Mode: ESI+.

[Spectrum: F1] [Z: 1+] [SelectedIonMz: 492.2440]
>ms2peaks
* 457.2044=4
* 447.3482=5
* 327.2023=13 "C14H31O8+"
* 299.1286=6
* 193.0501=32 "C10H9O4+"
* 177.1120=15 "C8H17O4+"
* 149.0237=18 "C8H5O3+"
* 133.0860=59 "C6H13O3+"
* 90.9765=6
* 89.0598=100 "C4H9O2+"
* 87.0442=5 "C4H7O2+"
$$$$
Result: Ion C22H38NO11+, likely [M+NH4]+ of C22H34O11; structure open. Class: Benzene and substituted derivatives. Confidence 0.96. Eluted at 3.5 min.
Chance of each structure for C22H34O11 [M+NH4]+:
0.13 O=C(O)c1ccccc1C(=O)OCCOCCOCCOCCOCCOCCOCCO (in silico)
0.87 something else

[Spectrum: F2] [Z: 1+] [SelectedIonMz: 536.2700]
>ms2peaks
* 371.2278=7 "C16H35O9+"
* 193.0496=26 "C10H9O4+"
* 177.1123=16 "C8H17O4+"
* 149.0235=10 "C8H5O3+"
* 133.0859=63 "C6H13O3+"
* 89.0598=100 "C4H9O2+"
$$$$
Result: Ion C24H42NO12+, likely [M+NH4]+ of C24H38O12; structure open. Confidence 0.99. Eluted at 3.6 min.
Chance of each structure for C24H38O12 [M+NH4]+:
0.16 O=C(O)c1ccccc1C(=O)OCCOCCOCCOCCOCCOCCOCCOCCO (in silico)
0.03 O=C(OCCOCCOCCOCCO)c1ccccc1C(=O)OCCOCCOCCOCCO
0.81 something else

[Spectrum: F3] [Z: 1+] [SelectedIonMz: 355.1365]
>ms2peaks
* 355.1367=100 "precursor"
* 328.8507=2
* 309.9008=2
* 308.9013=3
* 294.3055=2
* 227.0893=2 "C9H16NaO5+"
* 209.0788=17 "C9H14NaO4+"
* 187.0970=14 "C9H15O4+"
* 169.0468=25 "C6H10NaO4+"
* 149.0600=3 "C9H9O2+"
* 129.0542=2 "C6H9O3+"
* 121.0650=3 "C8H9O+"
* 111.0442=4 "C6H7O2+"
* 101.0602=2 "C5H9O2+"
* 75.9572=2
$$$$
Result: Ion C15H24NaO8+, likely [M+Na]+ of C15H24O8; structure open. Class: Carboxylic acids and derivatives. Confidence 0.97. Eluted at 3.7 min.
Chance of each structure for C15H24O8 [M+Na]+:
0.50 6-[2-(5-carboxypentanoyloxy)propoxy]-6-oxohexanoic acid, CC(COC(=O)CCCCC(=O)O)OC(=O)CCCCC(=O)O
0.08 6-[3-(5-carboxypentanoyloxy)propoxy]-6-oxohexanoic acid, O=C(O)CCCCC(=O)OCCCOC(=O)CCCCC(=O)O
0.04 6-[1-(5-carboxypentanoyloxy)propoxy]-6-oxohexanoic acid, CCC(OC(=O)CCCCC(=O)O)OC(=O)CCCCC(=O)O
0.38 something else

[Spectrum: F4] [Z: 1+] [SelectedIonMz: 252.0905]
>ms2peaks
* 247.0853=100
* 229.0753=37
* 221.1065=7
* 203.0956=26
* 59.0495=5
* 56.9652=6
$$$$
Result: No confident match or formula. Eluted at 4.0 min.

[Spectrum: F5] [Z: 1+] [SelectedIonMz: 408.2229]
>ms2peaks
* 373.1860=19 "C18H29O8+ (H2O + NH3 lost)"
* 245.1383=22 "C12H21O5+"
* 188.1003=4
* 187.0965=100 "C9H15O4+"
* 169.0860=6 "C9H13O3+"
* 147.0650=5 "C6H11O4+"
* 129.0546=11 "C6H9O3+"
* 111.0440=24 "C6H7O2+"
* 101.0598=10 "C5H9O2+"
$$$$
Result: Ion C18H34NO9+, likely [M+NH4]+ of C18H30O9; structure open. Confidence 0.99. Eluted at 4.0 min.
Chance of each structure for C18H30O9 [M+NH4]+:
0.19 CC(COC(=O)CCCCC(=O)O)OCC(C)OC(=O)CCCCC(=O)O
0.08 CC(COCC(C)OC(=O)CCCCC(=O)O)OC(=O)CCCCC(=O)O (in silico)
0.73 something else

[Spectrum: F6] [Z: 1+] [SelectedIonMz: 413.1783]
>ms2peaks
* 413.1778=100 "precursor"
* 267.1207=14 "C12H20NaO5+"
* 245.1377=4 "C12H21O5+"
* 243.8597=2
* 227.0892=36 "C9H16NaO5+"
* 209.0788=2 "C9H14NaO4+"
* 187.0960=12 "C9H15O4+"
* 169.0471=3 "C6H10NaO4+"
* 129.0540=3 "C6H9O3+"
* 111.0438=9 "C6H7O2+"
* 101.0591=2 "C5H9O2+"
* 80.0282=1
$$$$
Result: Ion C18H30NaO9+, likely [M+Na]+ of C18H30O9; structure open. Confidence 0.98. Eluted at 4.0 min.

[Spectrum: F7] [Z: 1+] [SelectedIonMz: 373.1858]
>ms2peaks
* 373.1853=28 "precursor"
* 227.1279=11 "C12H19O4+"
* 187.0965=100 "C9H15O4+"
* 169.0855=18 "C9H13O3+"
* 147.0652=9 "C6H11O4+"
* 129.0546=34 "C6H9O3+"
* 111.0440=63 "C6H7O2+"
* 101.0597=20 "C5H9O2+"
* 90.9767=12
* 83.0494=16 "C5H7O+"
* 55.0546=7 "C4H7+"
$$$$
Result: Ion formula C18H29O8+; adduct and structure open. Confidence 0.96. May be an in-source fragment of F5. Eluted at 4.0 min.

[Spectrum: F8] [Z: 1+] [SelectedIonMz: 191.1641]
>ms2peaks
* 167.9763=15
* 139.9822=13
* 133.0649=7
* 128.0193=30
* 116.9661=10
* 105.9632=9
* 59.0496=100 "C3H7O+"
* 57.0703=20 "C4H9+"
$$$$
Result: Ion C10H23O3+, likely [M+H]+ of C10H22O3; structure open. Class: Organooxygen compounds. Confidence 0.99. Eluted at 4.1 min.
Chance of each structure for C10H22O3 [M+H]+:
0.21 1-(1-butoxypropan-2-yloxy)propan-2-ol, CCCCOCC(C)OCC(C)O
0.05 3-(3-butoxypropoxy)propan-1-ol, CCCCOCCCOCCCO (in silico)
0.04 2-(2-butoxypropoxy)propan-1-ol, CCCCOC(C)COC(C)CO
0.70 something else

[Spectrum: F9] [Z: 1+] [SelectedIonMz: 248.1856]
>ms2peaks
* 213.1485=100 "C12H21O3+ (H2O + NH3 lost)"
* 195.1383=22 "C12H19O2+ (2 H2O + NH3 lost)"
* 153.1277=35 "C10H17O+ (C2H9NO3 lost)"
* 143.0545=5
* 135.1167=20 "C10H15+"
* 113.0963=27 "C7H13O+"
* 93.0699=6 "C7H9+"
* 85.1016=6 "C6H13+"
* 84.9599=12
* 57.9510=5
* 52.9207=4
$$$$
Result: Ion formula C12H26NO4+; adduct and structure open. Confidence 1.00. Eluted at 4.2 min.

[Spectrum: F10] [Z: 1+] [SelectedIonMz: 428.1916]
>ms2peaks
* 207.0654=12 "C11H11O4+"
* 188.0999=5
* 187.0966=100 "C9H15O4+"
* 149.0235=22 "C8H5O3+"
* 129.0546=9 "C6H9O3+"
* 111.0441=16 "C6H7O2+"
* 101.0597=8 "C5H9O2+"
$$$$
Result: Best formula C20H26O9 as [M+NH4]+; not identified further. Eluted at 4.3 min.

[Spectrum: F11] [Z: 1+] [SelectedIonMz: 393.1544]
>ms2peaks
* 187.0964=100 "C9H15O4+"
* 150.0268=9
* 149.0234=20 "C8H5O3+"
* 147.0651=8 "C6H11O4+"
* 129.0548=23 "C6H9O3+"
* 111.0441=34 "C6H7O2+"
* 101.0596=23 "C5H9O2+"
* 83.0494=9 "C5H7O+"
* 55.0548=7 "C4H7+"
$$$$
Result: Tentative composition C20H25O8+. Confidence 0.68. Eluted at 4.3 min.

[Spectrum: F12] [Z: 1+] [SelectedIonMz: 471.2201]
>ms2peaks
* 471.2202=100 "precursor"
* 267.1199=21 "C12H20NaO5+"
* 245.1381=16 "C12H21O5+"
* 227.0891=42 "C9H16NaO5+"
* 191.0687=2 "C9H12NaO3+"
* 187.0964=6 "C9H15O4+"
* 169.0860=3 "C9H13O3+"
* 137.0820=2
* 129.0544=7 "C6H9O3+"
* 111.0440=13 "C6H7O2+"
* 101.0594=4 "C5H9O2+"
$$$$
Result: Ion C21H36NaO10+, likely [M+Na]+ of C21H36O10; structure open. Confidence 0.99. Eluted at 4.3 min.

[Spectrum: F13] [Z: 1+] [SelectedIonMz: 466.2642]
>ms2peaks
* 431.2274=34 "C21H35O9+ (H2O + NH3 lost)"
* 373.1848=12 "C18H29O8+ (C3H11NO2 lost)"
* 262.9220=4
* 246.1419=9
* 245.1383=100 "C12H21O5+"
* 227.1283=8 "C12H19O4+"
* 194.9348=4
* 187.0965=45 "C9H15O4+"
* 169.0856=16 "C9H13O3+"
* 156.0118=9
* 155.0692=4
* 147.0652=8 "C6H11O4+"
* 129.0546=17 "C6H9O3+"
* 111.0440=34 "C6H7O2+"
* 101.0597=10 "C5H9O2+"
* 83.0492=11 "C5H7O+"
$$$$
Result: Ion C21H40NO10+, likely [M+NH4]+ of C21H36O10; structure open. Confidence 0.94. Eluted at 4.3 min.

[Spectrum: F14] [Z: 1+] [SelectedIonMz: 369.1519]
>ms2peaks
* 369.1522=100 "precursor"
* 223.0942=11 "C10H16NaO4+"
* 209.0784=8 "C9H14NaO4+"
* 201.1121=15 "C10H17O4+"
* 187.0965=12 "C9H15O4+"
* 183.0628=29 "C7H12NaO4+"
* 169.0860=1 "C9H13O3+"
* 169.0472=12 "C6H10NaO4+"
* 161.0805=1 "C7H13O4+"
* 143.0704=2 "C7H11O3+"
* 129.0545=4 "C6H9O3+"
* 115.0754=2 "C6H11O2+"
* 111.0440=10 "C6H7O2+"
* 101.0597=2 "C5H9O2+"
$$$$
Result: Ion C16H26NaO8+, likely [M+Na]+ of C16H26O8; structure open. Class: Carboxylic acids and derivatives. Confidence 0.99. Eluted at 4.4 min.

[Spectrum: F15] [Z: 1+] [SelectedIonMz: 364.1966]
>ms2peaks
* 201.1120=57 "C10H17O4+"
* 188.0998=5
* 187.0965=100 "C9H15O4+"
* 161.0809=4 "C7H13O4+"
* 143.0702=6 "C7H11O3+"
* 129.0546=13 "C6H9O3+"
* 115.0753=4 "C6H11O2+"
* 111.0440=25 "C6H7O2+"
* 101.0597=8 "C5H9O2+"
$$$$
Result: Ion C16H30NO8+, likely [M+NH4]+ of C16H26O8; structure open. Class: Carboxylic acids and derivatives. Confidence 0.99. Eluted at 4.4 min.

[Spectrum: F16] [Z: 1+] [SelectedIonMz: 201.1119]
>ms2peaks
* 201.1120=50 "precursor"
* 177.9795=9
* 161.0808=9 "C7H13O4+ (C3H4 lost)"
* 159.9696=5
* 158.9609=5
* 155.9751=10
* 150.9800=9
* 149.9850=17
* 146.9613=18
* 143.0706=21 "C7H11O3+ (C3H6O lost)"
* 135.9455=9
* 132.9698=10
* 131.9741=30
* 129.0546=66 "C6H9O3+ (C4H8O lost)"
* 128.9504=18
* 115.0755=59 "C6H11O2+ (C4H6O2 lost)"
* 111.0441=100 "C6H7O2+ (C4H10O2 lost)"
* 97.0648=20 "C6H9O+"
* 83.0492=22 "C5H7O+"
* 73.0651=5 "C4H9O+"
* 55.9349=5
* 55.0547=21 "C4H7+"
$$$$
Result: Ion formula C10H17O4+; adduct and structure open. Confidence 1.00. Eluted at 4.4 min.

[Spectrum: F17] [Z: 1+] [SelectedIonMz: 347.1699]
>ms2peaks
* 201.1124=50 "C10H17O4+"
* 187.0965=100 "C9H15O4+"
* 161.0810=4 "C7H13O4+"
* 147.0650=4 "C6H11O4+"
* 129.0549=24 "C6H9O3+"
* 111.0442=39 "C6H7O2+"
* 101.0597=19 "C5H9O2+"
* 90.9767=4
* 80.9481=33
$$$$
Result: Ion C16H27O8+, likely [M+H]+ of C16H26O8; structure open. Confidence 0.95. Eluted at 4.4 min.

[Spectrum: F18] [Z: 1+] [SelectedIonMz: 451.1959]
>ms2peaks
* 246.1425=6
* 245.1384=100 "C12H21O5+"
* 227.1288=17 "C12H19O4+"
* 189.1120=7 "C9H17O4+"
* 187.0967=36 "C9H15O4+"
* 169.0861=27 "C9H13O3+"
* 149.0236=44 "C8H5O3+"
* 147.0648=7 "C6H11O4+"
* 129.0547=31 "C6H9O3+"
* 125.0960=7 "C8H13O+"
* 111.0439=57 "C6H7O2+"
* 101.0598=25 "C5H9O2+"
* 97.1012=6 "C7H13+"
* 83.0495=10 "C5H7O+"
* 59.0495=5 "C3H7O+"
* 55.0548=4 "C4H7+"
$$$$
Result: Tentative composition C23H31O9+. Confidence 0.56. Eluted at 4.6 min.

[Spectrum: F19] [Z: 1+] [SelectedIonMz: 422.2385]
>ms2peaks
* 387.2015=12 "C19H31O8+ (H2O + NH3 lost)"
* 245.1383=48 "C12H21O5+"
* 202.1154=6
* 201.1121=100 "C10H17O4+"
* 187.0965=13 "C9H15O4+"
* 169.0860=9 "C9H13O3+"
* 161.0810=6 "C7H13O4+"
* 143.0703=10 "C7H11O3+"
* 129.0546=16 "C6H9O3+"
* 115.0754=7 "C6H11O2+"
* 111.0440=38 "C6H7O2+"
* 101.0597=6 "C5H9O2+"
* 83.0492=4 "C5H7O+"
$$$$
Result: Ion C19H36NO9+, likely [M+NH4]+ of C19H32O9; structure open. Confidence 0.98. Eluted at 4.7 min.

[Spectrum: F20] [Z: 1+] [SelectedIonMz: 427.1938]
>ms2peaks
* 427.1942=100 "precursor"
* 355.2650=2
* 267.1201=16 "C12H20NaO5+"
* 245.1382=7 "C12H21O5+"
* 228.0924=2
* 227.0891=32 "C9H16NaO5+"
* 223.0942=4 "C10H16NaO4+"
* 201.1121=15 "C10H17O4+"
* 187.0959=2 "C9H15O4+"
* 183.0628=10 "C7H12NaO4+"
* 169.0859=2 "C9H13O3+"
* 161.0809=1 "C7H13O4+"
* 143.0702=3 "C7H11O3+"
* 129.0546=5 "C6H9O3+"
* 115.0753=2 "C6H11O2+"
* 111.0441=14 "C6H7O2+"
* 101.0597=3 "C5H9O2+"
* 83.0492=1 "C5H7O+"
$$$$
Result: Ion C19H32NaO9+, likely [M+Na]+ of C19H32O9; structure open. Confidence 0.97. Eluted at 4.7 min.

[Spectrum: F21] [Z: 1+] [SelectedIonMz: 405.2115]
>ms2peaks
* 387.2038=9
* 245.1382=47 "C12H21O5+"
* 201.1122=100 "C10H17O4+"
* 187.0965=19 "C9H15O4+"
* 169.0861=13 "C9H13O3+"
* 161.0804=10 "C7H13O4+"
* 143.0704=10 "C7H11O3+"
* 129.0548=29 "C6H9O3+"
* 115.0754=10 "C6H11O2+"
* 111.0441=59 "C6H7O2+"
* 101.0599=13 "C5H9O2+"
* 97.0650=8 "C6H9O+"
* 83.0494=7 "C5H7O+"
* 55.0547=7 "C4H7+"
$$$$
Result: Ion C19H33O9+, likely [M+H]+ of C19H32O9; structure open. Confidence 0.98. Eluted at 4.7 min.

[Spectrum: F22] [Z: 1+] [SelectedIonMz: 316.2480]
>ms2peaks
* 316.2481=53 "precursor"
* 270.2419=4 "C16H32NO2+ (CH2O2 lost)"
* 257.1747=8 "C14H25O4+ (C3H9N lost)"
* 204.1231=9 "C9H18NO4+"
* 158.1177=17 "C8H16NO2+"
* 155.1429=4 "C10H19O+"
* 144.1020=8 "C7H14NO2+"
* 88.0394=5 "C3H6NO2+"
* 85.0285=100 "C4H5O2+"
* 60.0812=11 "C3H10N+"
$$$$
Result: Ion formula C17H34NO4+; adduct and structure open. Class: Fatty Acyls. Confidence 1.00. Eluted at 4.7 min.

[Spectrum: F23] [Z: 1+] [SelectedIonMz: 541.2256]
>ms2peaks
* 541.2250=100 "precursor"
* 395.1681=25 "C18H28NaO8+"
* 356.1404=6
* 355.1366=66 "C15H24NaO8+"
* 209.0784=22 "C9H14NaO4+"
* 187.0964=37 "C9H15O4+"
* 169.0471=24 "C6H10NaO4+"
* 129.0545=6 "C6H9O3+"
* 111.0441=15 "C6H7O2+"
* 101.0595=5 "C5H9O2+"
* 83.0492=3 "C5H7O+"
$$$$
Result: Ion C24H38NaO12+, likely [M+Na]+ of C24H38O12; structure open. Confidence 0.99. Eluted at 4.7 min.

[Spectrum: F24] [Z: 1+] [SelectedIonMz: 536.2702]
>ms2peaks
* 373.1862=16 "C18H29O8+"
* 188.1004=5
* 187.0965=100 "C9H15O4+"
* 169.0857=5 "C9H13O3+"
* 129.0547=9 "C6H9O3+"
* 111.0440=16 "C6H7O2+"
* 101.0598=7 "C5H9O2+"
$$$$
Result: Ion C24H42NO12+, likely [M+NH4]+ of C24H38O12; structure open. Class: Carboxylic acids and derivatives. Confidence 0.98. Eluted at 4.7 min.

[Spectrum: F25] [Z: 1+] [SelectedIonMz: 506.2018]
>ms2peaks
* 266.1104=7
* 265.1068=93 "C14H17O5+"
* 208.0683=6
* 207.0653=76 "C11H11O4+"
* 150.0269=6
* 149.0234=100 "C8H5O3+"
* 59.0496=8 "C3H7O+"
$$$$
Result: Ion C25H32NO10+, likely [M+NH4]+ of C25H28O10; structure open. Class: Carboxylic acids and derivatives. Confidence 0.96. Eluted at 4.8 min.
Chance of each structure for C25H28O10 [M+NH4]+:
0.06 CC(O)COC(=O)c1ccc(C(=O)OCC(C)OC(=O)c2ccc(C(=O)OCC(C)O)cc2)cc1
0.04 CC(O)COC(=O)c1ccccc1C(=O)OCC(C)OC(=O)c1ccccc1C(=O)OCC(C)O (in silico)
0.90 something else
